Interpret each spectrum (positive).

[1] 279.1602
dominant [>70%]:
149.0237 [C8H5O3+]
minor [10-30%]:
57.0708 [C4H9+]	80.9486	191.0706 [C11H11O3+]	209.0813 [C11H13O4+]
trace [<10%]:
164.9208	167.0342 [C8H7O4+]
C16H23O4+; most likely C16H22O4 as [M+H]+. No structure assigned. Elutes at 0.0 min. Energy setting: 27.5.
Possible structures for C16H22O4 [M+H]+ (probability): 0.06 2-O-pentan-2-yl 1-O-propyl benzene-1,2-dicarboxylate, CCCOC(=O)c1ccccc1C(=O)OC(C)CCC; 0.04 Dibutyl phthalate, CCCCOC(=O)c1ccccc1C(=O)OCCCC; 0.03 Diisobutyl phthalate, CC(C)COC(=O)c1ccccc1C(=O)OCC(C)C; 0.87 other

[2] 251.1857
dominant [>70%]:
59.0500 [C3H7O+]
major [30-70%]:
98.9848	101.0966 [C6H13O+]
minor [10-30%]:
97.0064	117.0915 [C6H13O2+]
trace [<10%]:
57.0343 [C3H5O+]	89.0603 [C4H9O2+]	95.0498 [C6H7O+]	159.0419	233.0363
C12H27O5+; most likely C12H26O5 as [M+H]+. No structure assigned. Class: Organooxygen compounds. Elutes at 0.1 min. Energy setting: 27.5.
Possible structures for C12H26O5 [M+H]+ (probability): 0.31 Tetrapropylene glycol, CC(O)COC(C)COC(C)COC(C)CO; 0.06 1-[2-[2-(2-hydroxypropoxy)propoxy]propoxy]propan-2-ol, CC(O)COCC(C)OCC(C)OCC(C)O; 0.05 3-[3-[3-(3-hydroxypropoxy)propoxy]propoxy]propan-1-ol, OCCCOCCCOCCCOCCCO; 0.03 CC(O)COC(C)COCC(C)OCC(C)O; 0.55 other

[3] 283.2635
dominant [>70%]:
283.2635 [precursor]
major [30-70%]:
81.0707 [C6H9+]	95.0861 [C7H11+]	97.0076	109.1016 [C8H13+]	164.9210
minor [10-30%]:
69.0707 [C5H9+]	83.0862 [C6H11+]	89.0603	133.0861
C18H35O2+; most likely C18H34O2 as [M+H]+. No structure assigned. Elutes at 0.1 min. Energy setting: 27.5.

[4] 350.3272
dominant [>70%]:
151.0968 [C6H15O4+]
major [30-70%]:
89.0604	90.9773	97.0064	164.9209
minor [10-30%]:
57.0708 [C4H9+]	71.0863 [C5H11+]	85.1018 [C6H13+]	133.0865	206.9447
C19H44NO4+; most likely C19H40O4 as [M+NH4]+. No structure assigned. Class: Organooxygen compounds. Elutes at 0.1 min. Energy setting: 27.5.
Possible structures for C19H40O4 [M+NH4]+ (probability): 0.49 2-[2-(2-tridecoxyethoxy)ethoxy]ethanol, CCCCCCCCCCCCCOCCOCCOCCO; 0.05 2-[2-(2-tridecan-2-yloxyethoxy)ethoxy]ethanol, CCCCCCCCCCCC(C)OCCOCCOCCO; 0.46 other

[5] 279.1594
dominant [>70%]:
149.0237 [C8H5O3+]
minor [10-30%]:
57.0708 [C4H9+]	80.9486	191.0707 [C11H11O3+]	209.0812 [C11H13O4+]
trace [<10%]:
164.9208	167.0344 [C8H7O4+]
C16H23O4+; most likely C16H22O4 as [M+H]+. No structure assigned. Elutes at 0.5 min. Energy setting: 27.5.
Possible structures for C16H22O4 [M+H]+ (probability): 0.06 2-O-pentan-2-yl 1-O-propyl benzene-1,2-dicarboxylate, CCCOC(=O)c1ccccc1C(=O)OC(C)CCC; 0.04 Dibutyl phthalate, CCCCOC(=O)c1ccccc1C(=O)OCCCC; 0.03 Diisobutyl phthalate, CC(C)COC(=O)c1ccccc1C(=O)OCC(C)C; 0.87 other

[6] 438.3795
dominant [>70%]:
89.0603	133.0863
major [30-70%]:
164.9209	239.1492 [C10H23O6+]
minor [10-30%]:
80.9485	90.9773	97.0073	151.0967 [C6H15O4+]	166.9163	234.9039
C23H52NO6+; most likely C23H48O6 as [M+NH4]+. No structure assigned. Class: Organooxygen compounds. Elutes at 0.6 min. Energy setting: 27.5.
Possible structures for C23H48O6 [M+NH4]+ (probability): 0.31 2-[2-[2-[2-(2-tridecoxyethoxy)ethoxy]ethoxy]ethoxy]ethanol, CCCCCCCCCCCCCOCCOCCOCCOCCOCCO; 0.05 CCCCCCCCCCCC(C)OCCOCCOCCOCCOCCO (in silico); 0.64 other

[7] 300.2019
dominant [>70%]:
89.0604 [C4H9O2+ (*CCOCCO)]	133.0862 [C6H13O3+ (*CCOCCOCCO)]
minor [10-30%]:
149.1176 [C7H17O3+]	159.0827	177.1125	240.0846	283.1756 [C12H27O7+]
trace [<10%]:
96.9225	107.0709 [C4H11O3+ (*OCCOCCO)]	115.0566
Hexaethylene glycol, OCCOCCOCCOCCOCCOCCO; C12H26O7, [M+NH4]+. No standard was run. Class: Organooxygen compounds. Elutes at 0.8 min. Energy setting: 27.5.
Possible structures for C12H26O7 [M+NH4]+ (probability): 0.90 Hexaethylene glycol, OCCOCCOCCOCCOCCOCCO; 0.10 other

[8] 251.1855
dominant [>70%]:
59.0500 [C3H7O+]
major [30-70%]:
101.0967 [C6H13O+]
minor [10-30%]:
89.0604 [C4H9O2+]	117.0915 [C6H13O2+]
trace [<10%]:
57.0344 [C3H5O+]	57.0708	83.0863 [C6H11+]	98.9847	133.0862 [C6H13O3+]	149.1175 [C7H17O3+]
C12H27O5+; most likely C12H26O5 as [M+H]+. No structure assigned. Elutes at 0.9 min. Energy setting: 27.5.

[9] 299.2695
dominant [>70%]:
173.1652 [C9H21N2O+]
minor [10-30%]:
57.0708 [C4H9+]	100.1127 [C6H14N+]	156.1386 [C9H18NO+]	299.2698 [precursor]
trace [<10%]:
99.1174 [C7H15+]	226.2169 [C14H28NO+]	243.2435 [C14H31N2O+]	281.2591
The ion is C17H35N2O2+. Elutes at 1.0 min. Energy setting: 27.5.

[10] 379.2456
dominant [>70%]:
379.2461 [precursor]
minor [10-30%]:
361.2354 [C20H34NaO4+]
trace [<10%]:
73.0655 [C4H9O+]	80.9486	97.0072	136.9455	304.2010	308.2605	361.2571
C20H36NaO5+; most likely C20H36O5 as [M+Na]+. No structure assigned. Elutes at 1.0 min. Energy setting: 27.5.
Possible structures for C20H36O5 [M+Na]+ (probability): 0.32 13,14-dihydro Prostaglandin E1, CCCCCC(O)CCC1C(O)CC(=O)C1CCCCCCC(=O)O; 0.04 CCCCCCCC(O)C1C(O)CC(=O)C1CCCCCCC(=O)O; 0.03 CCCCC(O)CCCC1C(O)CC(=O)C1CCCCCCC(=O)O; 0.61 other

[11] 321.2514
dominant [>70%]:
321.2517 [precursor]
trace [<10%]:
81.0706 [C6H9+]	93.0705 [C7H9+]	97.0062	105.0703 [C8H9+]	119.0858 [C9H11+]	121.1016 [C9H13+]	161.1328 [C12H17+]	175.1484 [C13H19+]	259.1672
The ion is C17H34N2NaO2+. Another ion of the same compound would help confirm this. Elutes at 1.0 min. Energy setting: 27.5.

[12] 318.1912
dominant [>70%]:
113.0602 [C6H9O2+]
trace [<10%]:
55.0187 [C3H3O+]	73.0292	286.1267
C15H28NO6+; most likely C15H24O6 as [M+NH4]+. No structure assigned. Elutes at 1.1 min. Energy setting: 27.5.
Possible structures for C15H24O6 [M+NH4]+ (probability): 0.40 2-[2-(2-prop-2-enoyloxypropoxy)propoxy]propyl prop-2-enoate, C=CC(=O)OCC(C)OCC(C)OCC(C)OC(=O)C=C; 0.13 C=CC(=O)OCC(C)OCC(C)OC(C)COC(=O)C=C; 0.08 C=CC(=O)OC(C)COCC(C)OCC(C)OC(=O)C=C; 0.03 C=CC(=O)OCC(C)OC(C)COCC(C)OC(=O)C=C; 0.03 3-[3-(3-prop-2-enoyloxypropoxy)propoxy]propyl prop-2-enoate, C=CC(=O)OCCCOCCCOCCCOC(=O)C=C; 0.33 other

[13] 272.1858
dominant [>70%]:
195.1384 [C12H19O2+]
major [30-70%]:
255.1594 [C14H23O4+]
minor [10-30%]:
199.0968 [C10H15O4+]
trace [<10%]:
97.0075	109.1016	160.0971 [C7H14NO3+]	237.1488	237.1852	254.2119
The ion is C14H26NO4+. Elutes at 1.1 min. Energy setting: 27.5.

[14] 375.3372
dominant [>70%]:
157.1702 [C9H21N2+]	219.1747 [C15H23O+]	375.3375 [precursor]
minor [10-30%]:
140.1436 [C9H18N+]
trace [<10%]:
58.0659 [C3H8N+]	97.0086
C24H43N2O+; most likely C24H42N2O as [M+H]+. No structure assigned. Class: Benzene and substituted derivatives. Elutes at 1.1 min. Energy setting: 27.5.
Possible structures for C24H42N2O [M+H]+ (probability): 0.48 CC1(C)CC(NCc2cc(C(C)(C)C)c(O)c(C(C)(C)C)c2)CC(C)(C)N1; 0.11 CC1(C)CC(NCc2cc(C(C)(C)C)cc(C(C)(C)C)c2O)CC(C)(C)N1; 0.41 other

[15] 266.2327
dominant [>70%]:
59.0500 [C3H7O+]
major [30-70%]:
80.9486
minor [10-30%]:
57.0708 [C4H9+]	82.9456	97.0091	101.0965 [C6H13O+]	115.1121 [C7H15O+]	117.0913 [C6H13O2+]	161.0599	173.1540 [C10H21O2+]
C13H32NO4+; most likely C13H28O4 as [M+NH4]+. No structure assigned. Class: Organooxygen compounds. Elutes at 1.2 min. Energy setting: 27.5.
Possible structures for C13H28O4 [M+NH4]+ (probability): 0.16 Tri(propylene glycol) butyl ether, CCCCOCC(C)OCC(C)OCC(C)O; 0.14 3-[3-(3-butoxypropoxy)propoxy]propan-1-ol, CCCCOCCCOCCCOCCCO; 0.03 2-[2-(2-butoxypropoxy)propoxy]propan-1-ol, CCCCOC(C)COC(C)COC(C)CO; 0.67 other

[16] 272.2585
dominant [>70%]:
272.2588 [precursor]
minor [10-30%]:
104.0711 [C4H10NO2+]
trace [<10%]:
57.0707 [C4H9+]	58.0660 [C3H8N+]	95.0863 [C7H11+]	195.1383	237.1853	237.2213 [C16H29O+]	254.2482 [C16H32NO+]	255.1597
The ion is C16H34NO2+. Elutes at 1.2 min. Energy setting: 27.5.

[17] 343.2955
dominant [>70%]:
240.2326 [C15H30NO+]
minor [10-30%]:
80.9486
trace [<10%]:
65.9880	65.9899	90.9773	97.0078	164.9208
The ion is C19H39N2O3+. Class: Carboxylic acids and derivatives. Elutes at 1.3 min. Energy setting: 27.5.

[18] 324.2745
dominant [>70%]:
59.0500 [C3H7O+]
major [30-70%]:
115.1122 [C7H15O+]
minor [10-30%]:
57.0707 [C4H9+]	80.9485	97.0081	101.0966 [C6H13O+]	117.0913 [C6H13O2+]	149.0234	173.1540 [C10H21O2+]
trace [<10%]:
82.9456
C16H38NO5+; most likely C16H34O5 as [M+NH4]+. No structure assigned. Class: Organooxygen compounds. Elutes at 1.3 min. Energy setting: 27.5.
Possible structures for C16H34O5 [M+NH4]+ (probability): 0.34 3-[3-[3-(3-butoxypropoxy)propoxy]propoxy]propan-1-ol, CCCCOCCCOCCCOCCCOCCCO; 0.21 CCCCOCC(C)OCC(C)OCC(C)OCC(C)O; 0.04 2-[2-[2-(2-butoxypropoxy)propoxy]propoxy]propan-1-ol, CCCCOC(C)COC(C)COC(C)COC(C)CO; 0.41 other

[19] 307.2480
dominant [>70%]:
59.0500 [C3H7O+]	164.9209
major [30-70%]:
101.0967 [C6H13O+]
minor [10-30%]:
57.0708 [C4H9+]	115.1123 [C7H15O+]
trace [<10%]:
83.0862 [C6H11+]	97.0086	117.0915 [C6H13O2+]	173.1540 [C10H21O2+]	180.8949
C16H35O5+; most likely C16H34O5 as [M+H]+. No structure assigned. Class: Organooxygen compounds. Elutes at 1.3 min. Energy setting: 27.5.
Possible structures for C16H34O5 [M+H]+ (probability): 0.16 CCCCOCC(C)OCC(C)OCC(C)OCC(C)O; 0.15 3-[3-[3-(3-butoxypropoxy)propoxy]propoxy]propan-1-ol, CCCCOCCCOCCCOCCCOCCCO; 0.04 2-[2-[2-(2-butoxypropoxy)propoxy]propoxy]propan-1-ol, CCCCOC(C)COC(C)COC(C)COC(C)CO; 0.65 other

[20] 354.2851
dominant [>70%]:
103.0759 [C5H11O2+]
minor [10-30%]:
59.0500 [C3H7O+]
trace [<10%]:
87.0447 [C4H7O2+]	101.0966	119.0707 [C5H11O3+]	163.1331 [C8H19O3+]
C17H40NO6+; most likely C17H36O6 as [M+NH4]+. No structure assigned. Class: Organooxygen compounds. Elutes at 1.3 min. Energy setting: 27.5.
Possible structures for C17H36O6 [M+NH4]+ (probability): 0.33 CCCCOCCOCCOCOCCOCCOCCCC; 0.67 other

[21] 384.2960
dominant [>70%]:
103.0759 [C5H11O2+]
trace [<10%]:
59.0500 [C3H7O+]	66.0540	66.0560	80.9486	87.0448 [C4H7O2+]	97.0073	119.0706 [C5H11O3+]	163.1331 [C8H19O3+]	343.1317
C18H42NO7+; most likely C18H38O7 as [M+NH4]+. No structure assigned. Class: Organooxygen compounds. Elutes at 1.3 min. Energy setting: 27.5.
Possible structures for C18H38O7 [M+NH4]+ (probability): 0.21 CCCCOCCOCCOCOCOCCOCCOCCCC (in silico); 0.79 other

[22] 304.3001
dominant [>70%]:
304.3004 [precursor]
minor [10-30%]:
66.0281	91.0548 [C7H7+]	212.2376 [C14H30N+]
trace [<10%]:
58.0659 [C3H8N+]	90.9773	97.0075	111.1175 [C8H15+]	113.0604	220.2318
The ion is C21H38N+. Elutes at 1.4 min. Energy setting: 27.5.

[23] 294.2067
dominant [>70%]:
221.1177 [C13H17O3+]
major [30-70%]:
203.1071
minor [10-30%]:
57.0708 [C4H9+]	161.0964 [C11H13O+]	165.0550 [C9H9O3+]	281.1753
trace [<10%]:
65.8872	175.1122 [C12H15O+]
The ion is C17H28NO3+. Elutes at 1.5 min. Energy setting: 27.5.

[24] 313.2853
dominant [>70%]:
170.1542 [C10H20NO+]
major [30-70%]:
57.0708 [C4H9+]	91.0549 [C7H7+]	187.1808 [C10H23N2O+]
minor [10-30%]:
149.0236	169.1702 [C10H21N2+]
trace [<10%]:
99.1175	159.0209	209.0812	313.2851 [precursor]
C18H37N2O2+; most likely C18H36N2O2 as [M+H]+. No structure assigned. Elutes at 1.6 min. Energy setting: 27.5.

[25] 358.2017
dominant [>70%]:
91.0549 [C7H7+]
major [30-70%]:
149.0237 [C8H5O3+]
minor [10-30%]:
164.9211	187.1812
trace [<10%]:
97.0080	170.1544 [C10H20NO+]	209.0812 [C11H13O4+]	215.0836	222.8796	313.2862
C21H28NO4+; most likely C21H24O4 as [M+NH4]+. No structure assigned. Elutes at 1.7 min. Energy setting: 27.5.
Possible structures for C21H24O4 [M+NH4]+ (probability): 0.11 1-O-butyl 2-O-(1-phenylpropyl) benzene-1,2-dicarboxylate, CCCCOC(=O)c1ccccc1C(=O)OC(CC)c1ccccc1; 0.06 1-O-butyl 2-O-(3-phenylpropyl) benzene-1,2-dicarboxylate, CCCCOC(=O)c1ccccc1C(=O)OCCCc1ccccc1; 0.03 1-O-butyl 3-O-(3-phenylpropyl) benzene-1,3-dicarboxylate, CCCCOC(=O)c1cccc(C(=O)OCCCc2ccccc2)c1; 0.80 other

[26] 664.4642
dominant [>70%]:
89.0604 [C4H9O2+]	133.0863 [C6H13O3+]
major [30-70%]:
57.0708 [C4H9+]	233.1905 [C16H25O+]	277.2166 [C18H29O2+]
minor [10-30%]:
87.0447 [C4H7O2+]	97.0078	149.1173 [C7H17O3+]	165.0911 [C10H13O2+]	177.1124 [C8H17O4+]
C34H66NO11+; most likely C34H62O11 as [M+NH4]+. No structure assigned. Elutes at 1.7 min. Energy setting: 27.5.
Possible structures for C34H62O11 [M+NH4]+ (probability): 0.48 Oxtoxynol-10, CC(C)(C)CC(C)(C)c1ccc(OCCOCCOCCOCCOCCOCCOCCOCCOCCOCCO)cc1; 0.10 CCCCCCCCc1ccc(OCCOCCOCCOCCOCCOCCOCCOCCOCCOCCO)cc1; 0.42 other

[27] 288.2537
dominant [>70%]:
106.0868 [C4H12NO2+]
major [30-70%]:
88.0764 [C4H10NO+]	90.9773
minor [10-30%]:
97.0077	220.9351	227.2013 [C14H27O2+]
trace [<10%]:
67.9652	161.0334	166.8203	288.2545 [precursor]
[M+H]+ of C16H33NO3: Lauryl diethanolamide, CCCCCCCCCCCC(=O)N(CCO)CCO, or an isomer much like it. Elutes at 1.7 min. Energy setting: 27.5.
Possible structures for C16H33NO3 [M+H]+ (probability): 0.93 Lauryl diethanolamide, CCCCCCCCCCCC(=O)N(CCO)CCO; 0.07 other

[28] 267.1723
dominant [>70%]:
98.9848 [H4O4P+]
minor [10-30%]:
159.0420
trace [<10%]:
57.0707 [C4H9+]	155.0470 [C4H12O4P+]	211.1334
Tributyl phosphate, C12H27O4P, [M+H]+, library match (level 2). SMILES CCCCOP(=O)(OCCCC)OCCCC. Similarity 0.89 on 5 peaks. Elutes at 1.8 min. Energy setting: 27.5.

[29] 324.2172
dominant [>70%]:
149.0237 [C8H5O3+]
major [30-70%]:
57.0708 [C4H9+]
minor [10-30%]:
191.0706	209.0812 [C11H13O4+]
trace [<10%]:
97.0069	138.0915	167.0343 [C8H7O4+]	205.0865	210.1490 [C12H20NO2+]	252.1961 [C15H26NO2+]
C18H30NO4+; most likely C18H26O4 as [M+NH4]+. No structure assigned. Class: Benzene and substituted derivatives. Elutes at 1.8 min. Energy setting: 27.5.

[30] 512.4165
dominant [>70%]:
89.0604 [C4H9O2+]	133.0862 [C6H13O3+]
major [30-70%]:
97.0067
minor [10-30%]:
57.0707 [C4H9+]	71.0863 [C5H11+]	85.1019 [C6H13+]	149.1175 [C7H17O3+]	164.9211	177.1126 [C8H17O4+]
trace [<10%]:
73.0656 [C4H9O+]
C26H58NO8+; most likely C26H54O8 as [M+NH4]+. No structure assigned. Class: Organooxygen compounds. Elutes at 1.9 min. Energy setting: 27.5.
Possible structures for C26H54O8 [M+NH4]+ (probability): 0.32 Dodecylheptaglycol, CCCCCCCCCCCCOCCOCCOCCOCCOCCOCCOCCO; 0.04 CCCCCCCCCCC(C)OCCOCCOCCOCCOCCOCCOCCO (in silico); 0.64 other

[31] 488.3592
dominant [>70%]:
65.9943	89.0604	90.9772	133.0862	216.9228
major [30-70%]:
57.0707 [C4H9+]	80.9486	158.9642	165.0912 [C10H13O2+]	226.9518
C26H50NO7+; most likely C26H46O7 as [M+NH4]+. No structure assigned. Class: Benzene and substituted derivatives. Elutes at 1.9 min. Energy setting: 27.5.
Possible structures for C26H46O7 [M+NH4]+ (probability): 0.48 CC(C)(C)CC(C)(C)c1ccc(OCCOCCOCCOCCOCCOCCO)cc1; 0.05 CCCCCCCCc1ccc(OCCOCCOCCOCCOCCOCCO)cc1; 0.47 other

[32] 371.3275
dominant [>70%]:
268.2639 [C17H34NO+]
The ion is C21H43N2O3+. Elutes at 1.9 min. Energy setting: 27.5.

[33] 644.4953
dominant [>70%]:
89.0603 [C4H9O2+]	133.0862 [C6H13O3+]
major [30-70%]:
177.1125 [C8H17O4+]
minor [10-30%]:
149.1175 [C7H17O3+]
trace [<10%]:
57.0707 [C4H9+]	87.0448 [C4H7O2+]	97.0088	107.0708 [C4H11O3+]	226.9521	459.2807 [C20H43O11+]
C32H70NO11+; most likely C32H66O11 as [M+NH4]+. No structure assigned. Class: Organooxygen compounds. Elutes at 2.1 min. Energy setting: 27.5.
Possible structures for C32H66O11 [M+NH4]+ (probability): 0.37 CCCCCCCCCCCCOCCOCCOCCOCCOCCOCCOCCOCCOCCOCCO; 0.06 CC(C)CC(C)CC(CC(C)C)OCCOCCOCCOCCOCCOCCOCCOCCOCCOCCO; 0.04 CCCCCCCCCCC(C)OCCOCCOCCOCCOCCOCCOCCOCCOCCOCCO (in silico); 0.53 other

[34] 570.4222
dominant [>70%]:
89.0604 [C4H9O2+]	133.0862 [C6H13O3+]
major [30-70%]:
66.0664	103.0395 [C4H7O3+]
minor [10-30%]:
66.0684	87.0448 [C4H7O2+]	97.0076	147.0654 [C6H11O4+]	149.1173 [C7H17O3+]	177.1125 [C8H17O4+]
C28H60NO10+; most likely C28H56O10 as [M+NH4]+. No structure assigned. Elutes at 2.1 min. Energy setting: 27.5.
Possible structures for C28H56O10 [M+NH4]+ (probability): 0.12 CCCCCCCCCCCCOC(=O)COCCOCCOCCOCCOCCOCCOCCO (in silico); 0.05 CCCCCCCCCCCCOCCOCCOCCOCCOCCOCCOCCOCC(=O)O; 0.83 other

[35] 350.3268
dominant [>70%]:
89.0604	151.0969 [C6H15O4+]	164.9208
major [30-70%]:
90.9774	97.0079
minor [10-30%]:
57.0709 [C4H9+]	71.0863 [C5H11+]	85.1019 [C6H13+]	107.0708 [C4H11O3+]	222.8800
C19H44NO4+; most likely C19H40O4 as [M+NH4]+. No structure assigned. Class: Organooxygen compounds. Elutes at 2.1 min. Energy setting: 27.5.
Possible structures for C19H40O4 [M+NH4]+ (probability): 0.49 2-[2-(2-tridecoxyethoxy)ethoxy]ethanol, CCCCCCCCCCCCCOCCOCCOCCO; 0.05 2-[2-(2-tridecan-2-yloxyethoxy)ethoxy]ethanol, CCCCCCCCCCCC(C)OCCOCCOCCO; 0.46 other

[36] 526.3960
dominant [>70%]:
89.0603 [C4H9O2+]	133.0863 [C6H13O3+]
major [30-70%]:
103.0395 [C4H7O3+]
minor [10-30%]:
87.0447 [C4H7O2+]	97.0070	131.0706 [C6H11O3+]	147.0652 [C6H11O4+]	149.1174 [C7H17O3+]	163.0967 [C7H15O4+]	177.1127 [C8H17O4+]
C26H56NO9+; most likely C26H52O9 as [M+NH4]+. No structure assigned. Class: Carboxylic acids and derivatives. Elutes at 2.1 min. Energy setting: 27.5.
Possible structures for C26H52O9 [M+NH4]+ (probability): 0.17 CCCCCCCCCCCCOCCOCCOCCOCCOCCOCCOCC(=O)O; 0.06 CCCCCCCCOCCOCCOCCOCCOCCOCCOCC(=O)OC(C)(C)C; 0.04 CCCCCCCCCCCCOC(=O)COCCOCCOCCOCCOCCOCCO (in silico); 0.73 other

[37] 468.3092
dominant [>70%]:
104.1076 [C5H14NO+]	184.0737 [C5H15NO4P+]
major [30-70%]:
89.0604 [C4H9O2+]	133.0861 [C6H13O3+]
minor [10-30%]:
283.1757
trace [<10%]:
80.9486	86.0971 [C5H12N+]	97.0087	177.1126 [C8H17O4+]	468.3085 [precursor]
Lipid: LPC 14:0 (C22H46NO7P, [M+H]+). Elutes at 2.1 min. Energy setting: 27.5.

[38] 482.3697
dominant [>70%]:
89.0604 [C4H9O2+]	133.0863 [C6H13O3+]
major [30-70%]:
103.0395 [C4H7O3+]	177.1124 [C8H17O4+]
minor [10-30%]:
131.0708 [C6H11O3+]	147.0656 [C6H11O4+]	149.1175 [C7H17O3+]	163.0969 [C7H15O4+]	283.1750 [C12H27O7+]	297.1542 [C12H25O8+]
C24H52NO8+; most likely C24H48O8 as [M+NH4]+. No structure assigned. Elutes at 2.1 min. Energy setting: 27.5.
Possible structures for C24H48O8 [M+NH4]+ (probability): 0.16 3,6,9,12,15,18-Hexaoxatriacontanoic acid, CCCCCCCCCCCCOCCOCCOCCOCCOCCOCC(=O)O; 0.08 CCCCCCCCCCCCOC(=O)COCCOCCOCCOCCOCCO (in silico); 0.76 other

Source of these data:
Organism or sample type: Homo sapiens
Instrument: Thermo Q Exactive Orbitrap
This injection: material: Adipocyte spheroids; extract: ACN phase; method: ACN phase; reversed phase C18; positive mode; strain: TERT-hWA; treatment: adipogenic differentiation cocktail; time: day 12
Study: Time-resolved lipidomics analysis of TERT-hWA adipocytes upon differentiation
